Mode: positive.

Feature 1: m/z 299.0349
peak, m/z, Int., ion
1, 299.0349, 100, C13H13Cl2N2O2+ precursor
2, 281.0240, 5, C13H11Cl2N2O+ loss of H2O
3, 258.0294, 1, 
4, 258.0067, 6, 
5, 257.0244, 39, C11H11Cl2N2O+ loss of C2H2O
6, 221.0473, 5, C11H10ClN2O+ loss of C2H3ClO
7, 220.0523, 5, C12H11ClNO+ loss of CH2ClNO
8, 189.1027, 2, C11H13N2O+
9, 185.0715, 2, C11H9N2O+
10, 179.0259, 2, C10H8ClO+
11, 178.0419, 21, C10H9ClN+
12, 172.0758, 4, C11H10NO+
13, 154.0864, 1, 
14, 148.0758, 3, C9H10NO+
15, 145.0759, 2, C9H9N2+
16, 143.0730, 4, 
17, 138.0552, 3, C7H8NO2+
18, 131.0493, 3, C9H7O+
19, 130.0653, 19, C9H8N+
20, 120.0445, 4, C7H6NO+
21, 97.1014, 2, 
22, 95.0856, 2, C7H11+
23, 85.0285, 2, C4H5O2+
24, 83.0855, 2, C6H11+
25, 81.0699, 2, C6H9+
26, 71.0857, 2, C5H11+
27, 69.0700, 2, C5H9+
28, 57.0703, 2, C4H9+
-> Ion formula C13H13Cl2N2O2+; adduct and structure open. (p = 0.93). tR 103 s.

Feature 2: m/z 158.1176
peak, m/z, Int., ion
1, 158.1175, 100, C8H16NO2+ precursor
2, 146.9614, 5, 
3, 141.0911, 4, C8H13O2+ loss of NH3
4, 140.1069, 10, C8H14NO+ loss of H2O
5, 128.9507, 4, 
6, 125.0026, 15, 
7, 123.0805, 5, C8H11O+ loss of H2O + NH3
8, 117.9595, 5, 
9, 116.1070, 66, C6H14NO+ loss of C2H2O
10, 113.0597, 6, C6H9O2+ loss of C2H7N
11, 112.0757, 4, C6H10NO+ loss of C2H6O
12, 106.9920, 5, 
13, 99.0805, 5, C6H11O+ loss of C2H5NO
14, 99.0441, 7, C5H7O2+ loss of C3H9N
15, 98.0965, 9, C6H12N+ loss of C2H4O2
16, 97.1013, 4, C7H13+ loss of CH3NO2
17, 97.0648, 10, C6H9O+ loss of C2H7NO
18, 97.0078, 3, 
19, 95.0855, 21, C7H11+ loss of CH5NO2
20, 95.0491, 3, C6H7O+ loss of C2H9NO
21, 81.0699, 6, C6H9+ loss of C2H7NO2
22, 71.0856, 5, C5H11+ loss of C3H5NO2
23, 71.0492, 4, C4H7O+ loss of C4H9NO
24, 69.0700, 8, C5H9+ loss of C3H7NO2
25, 69.0336, 3, C4H5O+ loss of C4H11NO
26, 56.9651, 6, 
27, 55.9347, 4, 
28, 55.0546, 6, C4H7+
-> C8H16NO2+; most likely C8H15NO2 as [M+H]+. No structure assigned. (p = 0.75). tR 116 s.

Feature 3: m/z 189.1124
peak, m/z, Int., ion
1, 189.1121, 39, C9H17O4+ precursor
2, 172.0755, 16, 
3, 170.0806, 18, 
4, 162.0550, 8, 
5, 161.0961, 13, 
6, 155.0297, 11, 
7, 153.0912, 12, C9H13O2+ loss of 2 H2O
8, 149.0234, 68, 
9, 148.0393, 15, 
10, 146.0248, 19, 
11, 143.0858, 10, 
12, 135.0805, 9, C9H11O+ loss of 3 H2O
13, 133.1012, 12, 
14, 125.0961, 100, C8H13O+ loss of CH2O2 + H2O
15, 119.0854, 10, 
16, 107.0856, 24, C8H11+ loss of CH6O4
17, 105.0699, 12, C8H9+ loss of CH8O4
18, 97.1012, 96, C7H13+ loss of C2H4O4
19, 97.0647, 13, C6H9O+ loss of C3H8O3
20, 83.0855, 31, C6H11+
21, 83.0492, 10, C5H7O+
22, 81.0700, 15, C6H9+
23, 69.0698, 11, C5H9+
24, 69.0337, 14, C4H5O+
25, 67.0543, 13, C5H7+
26, 62.0603, 14, 
27, 57.0701, 13, C4H9+
28, 55.0546, 23, C4H7+
-> C9H17O4+; most likely C9H16O4 as [M+H]+. No structure assigned. (p = 0.93). tR 120 s.

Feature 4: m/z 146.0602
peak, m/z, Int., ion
1, 146.0601, 100, C9H8NO+ precursor
2, 129.0698, 1, 
3, 128.0496, 9, C9H6N+ loss of H2O
4, 127.0389, 1, 
5, 124.0148, 1, 
6, 122.0192, 11, 
7, 119.0855, 2, 
8, 119.0686, 1, 
9, 119.0493, 3, C8H7O+ loss of HCN
10, 118.0651, 29, C8H8N+ loss of CO
11, 117.0700, 2, 
12, 105.0699, 2, 
13, 103.0543, 2, C8H7+ loss of HNCO
14, 100.1121, 4, 
15, 100.0757, 3, 
16, 100.0475, 1, 
17, 99.0441, 7, 
18, 91.0543, 5, C7H7+ loss of C2HNO
19, 86.0964, 1, 
20, 85.0286, 2, 
21, 72.0807, 1, 
22, 71.0494, 2, 
23, 69.0336, 1, 
-> Ion formula C9H8NO+; adduct and structure open. (p = 1.00). tR 123 s.

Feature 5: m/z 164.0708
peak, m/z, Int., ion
1, 164.0704, 100, C9H10NO2+ precursor
2, 147.0802, 5, 
3, 147.0552, 7, 
4, 147.0438, 14, C9H7O2+ loss of NH3
5, 146.0597, 7, C9H8NO+ loss of H2O
6, 145.0647, 4, 
7, 137.0962, 5, 
8, 136.0754, 4, C8H10NO+ loss of CO
9, 135.0915, 4, 
10, 135.0804, 5, 
11, 123.0441, 22, C7H7O2+ loss of C2H3N
12, 122.0601, 4, C7H8NO+ loss of C2H2O
13, 121.1011, 3, 
14, 121.0648, 4, C8H9O+ loss of HNCO
15, 119.0855, 8, 
16, 117.0698, 6, 
17, 107.0856, 5, 
18, 107.0493, 5, C7H7O+ loss of C2H3NO
19, 105.0699, 8, C8H9+ loss of CHNO2
20, 105.0334, 4, C7H5O+ loss of C2H5NO
21, 100.0244, 5, 
22, 95.0855, 3, 
23, 95.0491, 4, C6H7O+ loss of C3H3NO
24, 94.0651, 3, C6H8N+ loss of C3H2O2
25, 93.0698, 5, C7H9+ loss of C2HNO2
26, 91.0542, 5, C7H7+ loss of C2H3NO2
27, 81.0699, 5, C6H9+ loss of C3HNO2
28, 79.0543, 12, C6H7+ loss of C3H3NO2
-> Tentative composition C9H10NO2+. (p = 0.78). tR 124 s.

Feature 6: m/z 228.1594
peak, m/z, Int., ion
1, 228.1595, 100, C12H22NO3+ precursor
2, 210.1120, 7, 
3, 186.9556, 3, 
4, 181.9508, 4, 
5, 181.1336, 5, 
6, 168.1010, 4, C9H14NO2+ loss of C3H8O
7, 168.0745, 7, 
8, 167.0703, 5, 
9, 165.0892, 4, 
10, 163.9651, 4, 
11, 163.9402, 6, 
12, 151.0738, 3, 
13, 144.1017, 3, C7H14NO2+ loss of C5H8O
14, 125.0233, 6, C6H5O3+
15, 121.0284, 4, C7H5O2+
16, 114.0913, 8, C6H12NO+
17, 109.1011, 8, C8H13+
18, 104.1071, 5, C5H14NO+
19, 100.1121, 13, C6H14N+
20, 98.0964, 6, C6H12N+
21, 95.0856, 4, C7H11+
22, 86.0964, 14, C5H12N+
23, 83.0491, 3, C5H7O+
24, 81.0699, 3, C6H9+
25, 70.0652, 3, C4H8N+
26, 69.0700, 5, C5H9+
27, 67.0543, 4, C5H7+
28, 57.0702, 4, C4H9+
-> Ion formula C12H22NO3+; adduct and structure open. (p = 0.98). tR 132 s.

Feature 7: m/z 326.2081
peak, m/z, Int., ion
1, 326.2076, 95, C16H28N3O4+ precursor
2, 284.2958, 4, 
3, 282.2175, 11, C15H28N3O2+ loss of CO2
4, 279.1178, 9, 
5, 265.1921, 7, C15H25N2O2+ loss of CH3NO2
6, 264.1786, 8, 
7, 263.1756, 100, C15H23N2O2+ loss of CH5NO2
8, 257.0711, 3, 
9, 249.1076, 7, 
10, 217.0815, 4, 
11, 182.1181, 4, C10H16NO2+
12, 152.1071, 7, C9H14NO+
13, 133.0859, 7, 
14, 130.0865, 11, C6H12NO2+
15, 125.0233, 12, C6H5O3+
16, 95.0855, 8, C7H11+
17, 89.0596, 15, 
18, 86.0964, 30, C5H12N+
19, 84.0808, 47, C5H10N+
20, 83.0857, 3, 
21, 81.0701, 7, C6H9+
22, 69.0701, 7, C5H9+
23, 67.0545, 4, 
24, 62.0602, 22, C2H8NO+
25, 57.0702, 7, C4H9+
-> Ion formula C16H28N3O4+; adduct and structure open. Likely class: Carboxylic acids and derivatives. (p = 0.99). tR 138 s.

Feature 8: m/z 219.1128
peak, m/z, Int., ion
1, 219.1145, 24, C12H15N2O2+ precursor
2, 201.1027, 29, C12H13N2O+ loss of H2O
3, 177.1024, 39, C10H13N2O+ loss of C2H2O
4, 173.0960, 3, 
5, 161.0791, 5, 
6, 160.0757, 100, C10H10NO+ loss of C2H5NO
7, 159.0917, 62, C10H11N2+ loss of C2H4O2
8, 143.0703, 18, 
9, 132.0809, 7, C9H10N+ loss of C3H5NO2
10, 125.0597, 3, 
11, 86.0965, 4, 
12, 84.0435, 8, C4H6NO+
-> C12H15N2O2+; most likely C12H14N2O2 as [M+H]+. No structure assigned. (p = 0.84). tR 142 s.

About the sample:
Source: Alternaria
Instrument: Q Exactive
Study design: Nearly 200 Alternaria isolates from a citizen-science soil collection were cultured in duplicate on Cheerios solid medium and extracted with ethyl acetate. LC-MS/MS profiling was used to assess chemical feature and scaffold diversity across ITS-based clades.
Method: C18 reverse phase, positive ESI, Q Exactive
Material: fungal culture extract
Extract: ethyl acetate
Time: 3 weeks
Data set: Chemical and Genetic Fungal Diversity
Accession: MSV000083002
